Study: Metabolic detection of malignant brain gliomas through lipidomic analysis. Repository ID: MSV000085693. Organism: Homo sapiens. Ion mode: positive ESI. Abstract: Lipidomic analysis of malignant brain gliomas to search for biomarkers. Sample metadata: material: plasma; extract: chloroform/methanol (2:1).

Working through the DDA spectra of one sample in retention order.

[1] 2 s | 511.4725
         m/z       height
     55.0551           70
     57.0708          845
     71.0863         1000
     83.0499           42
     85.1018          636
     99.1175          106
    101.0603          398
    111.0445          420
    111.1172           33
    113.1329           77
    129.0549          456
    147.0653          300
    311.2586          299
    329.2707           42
The ion is C32H63O4+. Likely class: Fatty Acyls.
Assigned peaks: 329.2707: C19H37O4+ (loss of C13H26); 311.2586: C19H35O3+; 147.0653: C6H11O4+; 129.0549: C6H9O3+; 113.1329: C8H17+; 111.0445: C6H7O2+; 101.0603: C5H9O2+; 99.1175: C7H15+; 85.1018: C6H13+; 83.0499: C5H7O+; 71.0863: C5H11+; 57.0708: C4H9+; 55.0551: C4H7+

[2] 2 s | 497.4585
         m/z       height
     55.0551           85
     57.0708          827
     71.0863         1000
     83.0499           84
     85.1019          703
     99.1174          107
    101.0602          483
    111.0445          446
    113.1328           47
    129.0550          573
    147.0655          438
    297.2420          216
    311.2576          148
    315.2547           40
The ion is C31H61O4+.
Assigned peaks: 311.2576: C19H35O3+ (loss of C12H26O); 297.2420: C18H33O3+; 147.0655: C6H11O4+; 129.0550: C6H9O3+; 113.1328: C8H17+; 111.0445: C6H7O2+; 101.0602: C5H9O2+; 99.1174: C7H15+; 85.1019: C6H13+; 83.0499: C5H7O+; 71.0863: C5H11+; 57.0708: C4H9+; 55.0551: C4H7+

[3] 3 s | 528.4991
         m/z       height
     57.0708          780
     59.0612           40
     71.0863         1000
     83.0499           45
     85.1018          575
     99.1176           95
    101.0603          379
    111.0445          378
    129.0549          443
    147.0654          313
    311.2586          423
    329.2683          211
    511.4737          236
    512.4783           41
C32H66NO4+; most likely C32H62O4 as [M+NH4]+. No structure assigned.
Assigned peaks: 511.4737: C32H63O4+ (loss of NH3); 329.2683: C19H37O4+ (loss of C13H29N); 147.0654: C6H11O4+; 129.0549: C6H9O3+; 111.0445: C6H7O2+; 101.0603: C5H9O2+; 99.1176: C7H15+; 85.1018: C6H13+; 83.0499: C5H7O+; 71.0863: C5H11+; 57.0708: C4H9+
Possible structures for C32H62O4 [M+NH4]+ (probability): bis(11-methyldodecyl) hexanedioate, CC(C)CCCCCCCCCCOC(=O)CCCCC(=O)OCCCCCCCCCCC(C)C, p=0.23; ditridecyl hexanedioate, CCCCCCCCCCCCCOC(=O)CCCCC(=O)OCCCCCCCCCCCCC, p=0.06; bis(3-butylnonyl) hexanedioate, CCCCCCC(CCCC)CCOC(=O)CCCCC(=O)OCCC(CCCC)CCCCCC, p=0.05; not listed, p=0.66

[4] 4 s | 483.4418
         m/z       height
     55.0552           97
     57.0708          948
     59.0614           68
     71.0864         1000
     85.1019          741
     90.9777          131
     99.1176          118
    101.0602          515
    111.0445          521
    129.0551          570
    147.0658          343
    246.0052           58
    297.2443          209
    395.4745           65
C30H59O4+; most likely C30H58O4 as [M+H]+. No structure assigned.
Assigned peaks: 297.2443: C18H33O3+ (loss of C12H26O); 147.0658: C6H11O4+; 129.0551: C6H9O3+; 111.0445: C6H7O2+; 101.0602: C5H9O2+; 99.1176: C7H15+; 85.1019: C6H13+; 71.0864: C5H11+; 57.0708: C4H9+; 55.0552: C4H7+
Possible structures for C30H58O4 [M+H]+ (probability): bis(10-methylundecyl) hexanedioate, CC(C)CCCCCCCCCOC(=O)CCCCC(=O)OCCCCCCCCCC(C)C, p=0.24; didodecyl hexanedioate, CCCCCCCCCCCCOC(=O)CCCCC(=O)OCCCCCCCCCCCC, p=0.09; bis(2-ethyldecyl) hexanedioate, CCCCCCCCC(CC)COC(=O)CCCCC(=O)OCC(CC)CCCCCCCC, p=0.05; bis(2-butyloctyl) hexanedioate, CCCCCCC(CCCC)COC(=O)CCCCC(=O)OCC(CCCC)CCCCCC, p=0.04; not listed, p=0.58

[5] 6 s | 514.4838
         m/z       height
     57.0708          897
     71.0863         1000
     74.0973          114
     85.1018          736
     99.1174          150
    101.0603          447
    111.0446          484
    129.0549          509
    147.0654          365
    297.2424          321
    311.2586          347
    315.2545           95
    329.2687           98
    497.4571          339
The ion is C31H64NO4+.
Assigned peaks: 497.4571: C31H61O4+ (loss of NH3); 329.2687: C19H37O4+ (loss of C12H27N); 315.2545: C18H35O4+ (loss of C13H29N); 147.0654: C6H11O4+; 129.0549: C6H9O3+; 111.0446: C6H7O2+; 101.0603: C5H9O2+; 99.1174: C7H15+; 85.1018: C6H13+; 71.0863: C5H11+; 57.0708: C4H9+

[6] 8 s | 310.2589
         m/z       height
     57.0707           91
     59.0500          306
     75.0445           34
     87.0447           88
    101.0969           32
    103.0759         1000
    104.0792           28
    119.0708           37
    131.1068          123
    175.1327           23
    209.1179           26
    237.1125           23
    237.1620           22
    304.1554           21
C15H36NO5+; most likely C15H32O5 as [M+NH4]+. No structure assigned.
Assigned peaks: 131.1068: C7H15O2+ (loss of C8H21NO3); 103.0759: C5H11O2+; 87.0447: C4H7O2+; 59.0500: C3H7O+; 57.0707: C4H9+
Possible structures for C15H32O5 [M+NH4]+ (probability): CCCCOCCOCCOCOCCOCCCC (in silico), p=0.19; not listed, p=0.81

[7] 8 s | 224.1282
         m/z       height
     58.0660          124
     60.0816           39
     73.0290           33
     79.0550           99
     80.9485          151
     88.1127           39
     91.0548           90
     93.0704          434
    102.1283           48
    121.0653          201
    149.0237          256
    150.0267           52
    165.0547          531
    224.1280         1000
The ion is C12H18NO3+.
Assigned peaks: 224.1280: precursor; 165.0547: C9H9O3+ (loss of C3H9N); 121.0653: C8H9O+ (loss of C4H9NO2); 93.0704: C7H9+ (loss of C5H9NO3); 91.0548: C7H7+ (loss of C5H11NO3); 88.1127: C5H14N+ (loss of C7H4O3); 79.0550: C6H7+ (loss of C6H11NO3); 73.0290: C3H5O2+ (loss of C9H13NO); 60.0816: C3H10N+ (loss of C9H8O3); 58.0660: C3H8N+ (loss of C9H10O3)
Possible structures for C12H18NO3 [M]+ (probability): tyrosine betaine, C[N+](C)(C)C(Cc1ccc(O)cc1)C(=O)O, p=0.10; C[N+](C)(C)CC(OC(=O)O)c1ccccc1 (in silico), p=0.05; not listed, p=0.85

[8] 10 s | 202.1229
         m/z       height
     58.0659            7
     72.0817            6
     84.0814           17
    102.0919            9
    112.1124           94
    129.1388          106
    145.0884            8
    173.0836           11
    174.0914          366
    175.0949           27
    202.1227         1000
C13H16NO+; most likely C13H15NO as [M+H]+. No structure assigned.
Assigned peaks: 202.1227: precursor; 174.0914: C11H12NO+ (loss of C2H4); 84.0814: C5H10N+ (loss of C8H6O)
Possible structures for C13H15NO [M+H]+ (probability): 6-ethoxy-2,4-dimethylquinoline, CCOc1ccc2nc(C)cc(C)c2c1, p=0.31; 6-ethoxy-2,3-dimethylquinoline, CCOc1ccc2nc(C)c(C)cc2c1, p=0.03; not listed, p=0.66

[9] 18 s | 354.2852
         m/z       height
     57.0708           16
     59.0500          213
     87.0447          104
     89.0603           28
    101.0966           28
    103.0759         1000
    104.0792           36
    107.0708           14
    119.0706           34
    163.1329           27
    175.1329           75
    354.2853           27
C17H40NO6+; most likely C17H36O6 as [M+NH4]+. No structure assigned.
Assigned peaks: 354.2853: precursor; 175.1329: C9H19O3+ (loss of C8H21NO3); 103.0759: C5H11O2+; 87.0447: C4H7O2+; 59.0500: C3H7O+
Possible structures for C17H36O6 [M+NH4]+ (probability): CCCCOCCOCCOCOCCOCCOCCCC, p=0.42; not listed, p=0.58

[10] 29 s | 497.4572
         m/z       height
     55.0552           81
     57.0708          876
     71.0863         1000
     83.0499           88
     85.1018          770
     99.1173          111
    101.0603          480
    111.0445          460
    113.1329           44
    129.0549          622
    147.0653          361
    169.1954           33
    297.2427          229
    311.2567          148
The ion is C31H61O4+. Likely class: Fatty Acyls.
Assigned peaks: 297.2427: C18H33O3+; 147.0653: C6H11O4+; 129.0549: C6H9O3+; 113.1329: C8H17+; 111.0445: C6H7O2+; 101.0603: C5H9O2+; 99.1173: C7H15+; 85.1018: C6H13+; 83.0499: C5H7O+; 71.0863: C5H11+; 57.0708: C4H9+; 55.0552: C4H7+

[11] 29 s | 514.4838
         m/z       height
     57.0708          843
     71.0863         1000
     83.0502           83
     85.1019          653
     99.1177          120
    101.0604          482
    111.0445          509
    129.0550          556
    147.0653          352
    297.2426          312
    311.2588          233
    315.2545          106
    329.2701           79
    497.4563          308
C31H64NO4+; most likely C31H60O4 as [M+NH4]+. No structure assigned.
Assigned peaks: 497.4563: C31H61O4+ (loss of NH3); 329.2701: C19H37O4+ (loss of C12H27N); 315.2545: C18H35O4+ (loss of C13H29N); 147.0653: C6H11O4+; 129.0550: C6H9O3+; 111.0445: C6H7O2+; 101.0604: C5H9O2+; 99.1177: C7H15+; 85.1019: C6H13+; 83.0502: C5H7O+; 71.0863: C5H11+; 57.0708: C4H9+
Possible structures for C31H60O4 [M+NH4]+ (probability): 1-O-dodecyl 6-O-tridecyl hexanedioate, CCCCCCCCCCCCCOC(=O)CCCCC(=O)OCCCCCCCCCCCC, p=0.11; CC(C)CCCCCCCCCCOC(=O)CCCCC(=O)OCCCCCCCCCC(C)C (in silico), p=0.04; not listed, p=0.85

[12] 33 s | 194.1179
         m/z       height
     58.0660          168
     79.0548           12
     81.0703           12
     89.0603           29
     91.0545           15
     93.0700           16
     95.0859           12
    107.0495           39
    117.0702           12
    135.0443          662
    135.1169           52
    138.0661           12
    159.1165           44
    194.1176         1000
The ion is C11H16NO2+.
Assigned peaks: 194.1176: precursor; 135.1169: C10H15+ (loss of CHNO2); 135.0443: C8H7O2+ (loss of C3H9N); 107.0495: C7H7O+ (loss of C4H9NO); 58.0660: C3H8N+ (loss of C8H8O2)
Possible structures for C11H16NO2 [M]+ (probability): (4-carboxyphenyl)methyl-trimethylazanium, C[N+](C)(C)Cc1ccc(C(=O)O)cc1, p=0.30; not listed, p=0.70

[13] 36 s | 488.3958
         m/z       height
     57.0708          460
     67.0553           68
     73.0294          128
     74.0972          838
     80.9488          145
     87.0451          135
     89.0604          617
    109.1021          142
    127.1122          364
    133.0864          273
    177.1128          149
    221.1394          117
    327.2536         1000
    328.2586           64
The ion is C27H54NO6+. Likely class: Glycerolipids.
Assigned peaks: 327.2536: C19H35O4+ (loss of C8H19NO2); 127.1122: C8H15O+; 109.1021: C8H13+; 87.0451: C4H7O2+; 73.0294: C3H5O2+; 67.0553: C5H7+; 57.0708: C4H9+

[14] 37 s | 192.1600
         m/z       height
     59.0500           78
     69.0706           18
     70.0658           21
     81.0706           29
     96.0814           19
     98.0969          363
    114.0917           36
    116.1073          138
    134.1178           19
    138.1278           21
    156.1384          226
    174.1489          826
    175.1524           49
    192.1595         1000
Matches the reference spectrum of Triisopropanolamine. Formula C9H21NO3, ion [M+H]+, structure CC(O)CN(CC(C)O)CC(C)O.
Assigned peaks: 192.1595: precursor; 174.1489: C9H20NO2+ (loss of H2O); 156.1384: C9H18NO+ (loss of 2 H2O); 138.1278: C9H16N+ (loss of 3 H2O); 116.1073: C6H14NO+ (loss of C3H8O2); 114.0917: C6H12NO+ (loss of C3H10O2); 98.0969: C6H12N+ (loss of C3H10O3); 96.0814: C6H10N+ (loss of C3H12O3); 81.0706: C6H9+ (loss of C3H13NO3); 59.0500: C3H7O+ (loss of C6H15NO2)

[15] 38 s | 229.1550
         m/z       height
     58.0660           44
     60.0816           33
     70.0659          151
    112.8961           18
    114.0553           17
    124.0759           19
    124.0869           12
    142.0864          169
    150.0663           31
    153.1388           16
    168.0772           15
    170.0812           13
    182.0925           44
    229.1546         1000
The ion is C11H21N2O3+.
Assigned peaks: 229.1546: precursor; 170.0812: C8H12NO3+ (loss of C3H9N); 153.1388: C9H17N2+ (loss of C2H4O3); 142.0864: C7H12NO2+ (loss of C4H9NO); 124.0759: C7H10NO+ (loss of C4H11NO2); 114.0553: C5H8NO2+ (loss of C6H13NO); 70.0659: C4H8N+ (loss of C7H13NO3); 60.0816: C3H10N+ (loss of C8H11NO3); 58.0660: C3H8N+ (loss of C8H13NO3)
Possible structures for C11H20N2O3 [M]+ (probability): Tmap, CC(C(=O)N1CCCC1C(=O)[O-])[N+](C)(C)C, p=0.17; not listed, p=0.83

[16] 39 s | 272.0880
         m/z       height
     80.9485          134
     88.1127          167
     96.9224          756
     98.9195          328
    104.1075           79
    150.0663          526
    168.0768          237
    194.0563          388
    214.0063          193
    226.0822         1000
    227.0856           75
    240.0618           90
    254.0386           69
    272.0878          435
C10H14N3O6+; most likely C10H13N3O6 as [M+H]+. No structure assigned.
Assigned peaks: 272.0878: precursor; 240.0618: C9H10N3O5+ (loss of CH4O); 226.0822: C9H12N3O4+ (loss of CH2O2); 194.0563: C8H8N3O3+ (loss of C2H6O3); 168.0768: C7H10N3O2+ (loss of C3H4O4); 150.0663: C7H8N3O+ (loss of C3H6O5)

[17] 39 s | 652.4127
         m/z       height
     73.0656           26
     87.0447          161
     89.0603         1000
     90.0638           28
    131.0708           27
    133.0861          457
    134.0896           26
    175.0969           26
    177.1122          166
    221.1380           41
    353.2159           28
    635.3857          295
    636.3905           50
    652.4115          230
[M+NH4]+ of C28H58O15. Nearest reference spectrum HO-PEG14-OH, OCCOCCOCCOCCOCCOCCOCCOCCOCCOCCOCCOCCOCCOCCO; the fit is partial, so an isomer is as likely.
Assigned peaks: 652.4115: precursor; 635.3857: C28H59O15+ (loss of NH3); 221.1380: C10H21O5+; 177.1122: C8H17O4+; 175.0969: C8H15O4+; 133.0861: C6H13O3+; 131.0708: C6H11O3+; 89.0603: C4H9O2+; 87.0447: C4H7O2+; 73.0656: C4H9O+

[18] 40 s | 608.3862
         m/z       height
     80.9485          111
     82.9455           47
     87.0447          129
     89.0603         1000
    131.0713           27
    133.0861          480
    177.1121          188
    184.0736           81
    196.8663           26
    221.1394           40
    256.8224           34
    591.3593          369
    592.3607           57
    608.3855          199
Level 3: C26H54O14 | [M+NH4]+ | HO-PEG13-OH or isomer | OCCOCCOCCOCCOCCOCCOCCOCCOCCOCCOCCOCCOCCO.
Assigned peaks: 608.3855: precursor; 221.1394: C10H21O5+; 177.1121: C8H17O4+; 133.0861: C6H13O3+; 89.0603: C4H9O2+; 87.0447: C4H7O2+

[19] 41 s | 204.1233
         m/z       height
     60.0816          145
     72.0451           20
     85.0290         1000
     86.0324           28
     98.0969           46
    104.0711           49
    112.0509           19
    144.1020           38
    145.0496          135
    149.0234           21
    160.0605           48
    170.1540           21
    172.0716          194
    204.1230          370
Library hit: Acetylcarnitine; C9H18NO4; [M]+; CC(=O)OC(CC(=O)O)C[N+](C)(C)C. Shorthand CAR 2:0. Isomers are not excluded.
Assigned peaks: 204.1230: precursor; 145.0496: C6H9O4+ (piece *CC(CC(=O)O)OC(C)=O); 144.1020: C7H14NO2+ (loss of C2H4O2); 85.0290: C4H5O2+ acylcarnitine marker; 60.0816: C3H10N+ protonated trimethylamine

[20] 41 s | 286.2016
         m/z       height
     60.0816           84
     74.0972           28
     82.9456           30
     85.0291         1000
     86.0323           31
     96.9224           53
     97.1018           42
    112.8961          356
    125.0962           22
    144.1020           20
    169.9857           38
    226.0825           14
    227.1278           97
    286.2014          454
Fragments are those of a acylcarnitine. Mass fits CAR 8:1, C15H27NO4, as [M+H]+. Double-bond position and branching are not determined.
Assigned peaks: 286.2014: precursor; 227.1278: C12H19O4+ (loss of C3H9N); 97.1018: C7H13+ (loss of C8H15NO4); 85.0291: C4H5O2+; 60.0816: C3H10N+

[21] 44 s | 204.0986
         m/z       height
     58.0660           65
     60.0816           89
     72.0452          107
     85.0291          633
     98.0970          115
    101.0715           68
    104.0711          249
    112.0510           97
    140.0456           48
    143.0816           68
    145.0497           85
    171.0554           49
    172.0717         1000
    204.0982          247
The ion is C7H14N3O4+.
Assigned peaks: 204.0982: precursor; 172.0717: C6H10N3O3+ (loss of CH4O); 145.0497: C6H9O4+ (loss of CH5N3); 143.0816: C6H11N2O2+ (loss of CH3NO2); 140.0456: C5H6N3O2+ (loss of C2H8O2); 112.0510: C4H6N3O+ (loss of C3H8O3); 104.0711: C4H10NO2+ (loss of C3H4N2O2); 101.0715: C4H9N2O+ (loss of C3H5NO3); 98.0970: C6H12N+ (loss of CH2N2O4); 85.0291: C4H5O2+ (loss of C3H9N3O2); 72.0452: C3H6NO+ (loss of C4H8N2O3); 60.0816: C3H10N+ (loss of C4H4N2O4); 58.0660: C3H8N+ (loss of C4H6N2O4)

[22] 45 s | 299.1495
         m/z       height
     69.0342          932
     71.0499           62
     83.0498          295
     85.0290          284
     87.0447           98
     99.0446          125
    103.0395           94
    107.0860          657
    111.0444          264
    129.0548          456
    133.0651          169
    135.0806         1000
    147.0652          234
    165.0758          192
C15H23O6+; most likely C15H22O6 as [M+H]+. No structure assigned.
Assigned peaks: 165.0758: C6H13O5+ (loss of C9H10O); 147.0652: C6H11O4+ (loss of C9H12O2); 135.0806: C9H11O+ (loss of C6H12O5); 133.0651: C9H9O+ (loss of C6H14O5); 129.0548: C6H9O3+ (loss of C9H14O3); 111.0444: C6H7O2+ (loss of C9H16O4); 107.0860: C8H11+ (loss of C7H12O6); 103.0395: C4H7O3+ (loss of C11H16O3); 99.0446: C5H7O2+; 87.0447: C4H7O2+; 85.0290: C4H5O2+; 83.0498: C5H7O+; 71.0499: C4H7O+; 69.0342: C4H5O+
Possible structures for C15H22O6 [M+H]+ (probability): Cc1ccc(C2OCC(O)C(C(O)C(O)CO)O2)cc1C, p=0.14; Cc1ccc(C2OC(CO)C(O)C(C(O)CO)O2)cc1C, p=0.11; Cc1ccc(C2OCC(O)C(C(O)C(O)CO)O2)c(C)c1, p=0.05; not listed, p=0.70

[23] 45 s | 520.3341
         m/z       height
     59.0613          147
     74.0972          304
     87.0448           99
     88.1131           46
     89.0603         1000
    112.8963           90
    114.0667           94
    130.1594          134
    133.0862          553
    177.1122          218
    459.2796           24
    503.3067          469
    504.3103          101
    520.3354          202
The ion is C22H50NO12+.
Assigned peaks: 520.3354: precursor; 503.3067: C22H47O12+ (loss of NH3); 177.1122: C8H17O4+; 133.0862: C6H13O3+; 89.0603: C4H9O2+; 87.0448: C4H7O2+

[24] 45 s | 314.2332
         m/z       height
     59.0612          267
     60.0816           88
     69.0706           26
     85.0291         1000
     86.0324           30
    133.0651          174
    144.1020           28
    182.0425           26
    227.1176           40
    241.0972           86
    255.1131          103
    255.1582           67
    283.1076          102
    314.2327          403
Level 3: CAR 10:1 | C17H31NO4 | [M+H]+.
Assigned peaks: 314.2327: precursor; 133.0651: C9H9O+ (loss of C8H23NO3); 85.0291: C4H5O2+; 60.0816: C3H10N+

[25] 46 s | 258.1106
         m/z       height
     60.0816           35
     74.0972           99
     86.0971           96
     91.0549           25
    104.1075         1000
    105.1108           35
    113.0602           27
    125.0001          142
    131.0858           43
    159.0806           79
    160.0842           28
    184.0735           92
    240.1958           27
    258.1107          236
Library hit: Glycero-3-phosphocholine; C8H21NO6P; [M]+; C[N+](C)(C)CCOP(=O)(O)OCC(O)CO. Isomers are not excluded.
Assigned peaks: 258.1107: precursor; 125.0001: C2H6O4P+ (loss of C6H15NO2); 104.1075: C5H14NO+ (loss of C3H7O5P); 86.0971: C5H12N+ (loss of C3H9O6P); 60.0816: C3H10N+ (loss of C5H11O6P)

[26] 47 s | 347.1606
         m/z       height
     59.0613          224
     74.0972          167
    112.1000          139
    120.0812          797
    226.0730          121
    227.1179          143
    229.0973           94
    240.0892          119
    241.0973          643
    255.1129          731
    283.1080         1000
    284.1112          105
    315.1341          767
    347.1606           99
C18H23N2O5+; most likely C18H22N2O5 as [M+H]+. No structure assigned.
Assigned peaks: 347.1606: precursor; 315.1341: C17H19N2O4+ (loss of CH4O); 283.1080: C16H15N2O3+ (loss of C2H8O2); 255.1129: C15H15N2O2+ (loss of C3H8O3); 241.0973: C14H13N2O2+ (loss of C4H10O3); 240.0892: C11H14NO5+ (loss of C7H9N); 229.0973: C13H13N2O2+ (loss of C5H10O3); 227.1179: C14H15N2O+ (loss of C4H8O4); 226.0730: C10H12NO5+ (loss of C8H11N); 120.0812: C8H10N+; 74.0972: C4H12N+; 59.0613: C2H7N2+

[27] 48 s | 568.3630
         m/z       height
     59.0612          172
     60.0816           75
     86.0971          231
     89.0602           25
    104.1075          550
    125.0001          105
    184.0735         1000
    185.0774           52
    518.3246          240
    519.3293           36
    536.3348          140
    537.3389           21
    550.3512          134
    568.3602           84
C27H55NO9P+; most likely C27H54NO9P as [M+H]+. No structure assigned.
Assigned peaks: 568.3602: precursor; 550.3512: C27H53NO8P+ (loss of H2O); 536.3348: C26H51NO8P+ (loss of CH4O); 518.3246: C26H49NO7P+ (loss of CH6O2); 125.0001: C2H6O4P+; 104.1075: C5H14NO+; 86.0971: C5H12N+; 60.0816: C3H10N+
Possible structures for C27H54NO9P [M+H]+ (probability): COC(=O)CCCCCCCCCCCCCCCCC(=O)OCC(O)COP(=O)([O-])OCC[N+](C)(C)C (in silico), p=0.14; not listed, p=0.86

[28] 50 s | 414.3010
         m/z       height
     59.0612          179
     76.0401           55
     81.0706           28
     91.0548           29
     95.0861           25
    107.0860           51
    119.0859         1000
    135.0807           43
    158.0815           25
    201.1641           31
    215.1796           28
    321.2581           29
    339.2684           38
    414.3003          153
The ion is C26H40NO3+. Likely class: Steroids and steroid derivatives.
Assigned peaks: 414.3003: precursor; 135.0807: C9H11O+; 119.0859: C9H11+; 107.0860: C8H11+; 76.0401: C2H6NO2+

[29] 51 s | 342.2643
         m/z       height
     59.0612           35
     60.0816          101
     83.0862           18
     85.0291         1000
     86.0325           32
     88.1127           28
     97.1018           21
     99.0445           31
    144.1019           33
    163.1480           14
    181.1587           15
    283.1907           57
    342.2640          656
C19H36NO4, seen as [M]+: CAR 12:1. The chain is known only by its carbons and double bonds.
Assigned peaks: 342.2640: precursor; 163.1480: C12H19+ (loss of C7H17NO4); 144.1019: C7H14NO2+ (loss of C12H22O2); 85.0291: C4H5O2+; 60.0816: C3H10N+

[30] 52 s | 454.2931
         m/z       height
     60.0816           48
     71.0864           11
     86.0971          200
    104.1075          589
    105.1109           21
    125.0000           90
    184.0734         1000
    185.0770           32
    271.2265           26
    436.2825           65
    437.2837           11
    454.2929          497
lysophosphatidylcholine; LPC 13:0; C21H44NO7P; [M+H]+.
Assigned peaks: 454.2929: precursor; 436.2825: C21H43NO6P+ (loss of H2O); 125.0000: C2H6O4P+; 104.1075: C5H14NO+; 86.0971: C5H12N+; 60.0816: C3H10N+

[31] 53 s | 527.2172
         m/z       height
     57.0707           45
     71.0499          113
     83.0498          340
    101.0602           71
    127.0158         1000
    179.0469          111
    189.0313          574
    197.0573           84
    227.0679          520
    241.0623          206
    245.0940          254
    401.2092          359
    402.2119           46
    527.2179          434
C22H41O10P2+; most likely C22H40O10P2 as [M+H]+. No structure assigned.
Assigned peaks: 527.2179: precursor; 401.2092: C20H34O6P+ (loss of C2H7O4P); 245.0940: C11H18O4P+; 241.0623: C11H14O4P+; 227.0679: C7H16O6P+; 197.0573: C6H14O5P+; 189.0313: C7H10O4P+; 179.0469: C6H12O4P+; 127.0158: C2H8O4P+; 101.0602: C5H9O2+; 83.0498: C5H7O+; 71.0499: C4H7O+; 57.0707: C4H9+
Possible structures for C22H40O10P2 [M+H]+ (probability): COP(=O)(OC)OCC(CO)(CO)COP(=O)(OC)Oc1ccc(C(C)(C)C)cc1C(C)(C)C (in silico), p=0.13; COP(=O)(OC)OCC(CO)(CO)COP(=O)(OC)Oc1c(C(C)(C)C)cccc1C(C)(C)C (in silico), p=0.04; not listed, p=0.83

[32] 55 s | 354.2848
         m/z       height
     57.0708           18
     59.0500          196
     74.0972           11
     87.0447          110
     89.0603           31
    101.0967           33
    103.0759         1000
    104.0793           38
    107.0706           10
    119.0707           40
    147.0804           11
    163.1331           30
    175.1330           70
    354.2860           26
C17H40NO6+; most likely C17H36O6 as [M+NH4]+. No structure assigned.
Assigned peaks: 354.2860: precursor; 175.1330: C9H19O3+ (loss of C8H21NO3); 103.0759: C5H11O2+; 87.0447: C4H7O2+; 59.0500: C3H7O+
Possible structures for C17H36O6 [M+NH4]+ (probability): CCCCOCCOCCOCOCCOCCOCCCC, p=0.42; not listed, p=0.58

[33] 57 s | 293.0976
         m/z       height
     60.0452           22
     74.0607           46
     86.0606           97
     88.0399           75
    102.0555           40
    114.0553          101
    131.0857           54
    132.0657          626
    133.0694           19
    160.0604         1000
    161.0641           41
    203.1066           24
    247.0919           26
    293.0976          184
C10H16N2O8, seen as [M+H]+. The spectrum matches EDTA, O=C(O)CN(CCN(CC(=O)O)CC(=O)O)CC(=O)O (MSI level 2).
Assigned peaks: 293.0976: precursor; 247.0919: C9H15N2O6+ (loss of CH2O2); 160.0604: C6H10NO4+ (piece *CCN(CC(=O)O)CC(=O)O); 132.0657: C5H10NO3+ (loss of C5H7NO5); 114.0553: C5H8NO2+ (loss of C5H9NO6); 102.0555: C4H8NO2+ (loss of C6H9NO6); 88.0399: C3H6NO2+; 86.0606: C4H8NO+; 74.0607: C3H8NO+; 60.0452: C2H6NO+
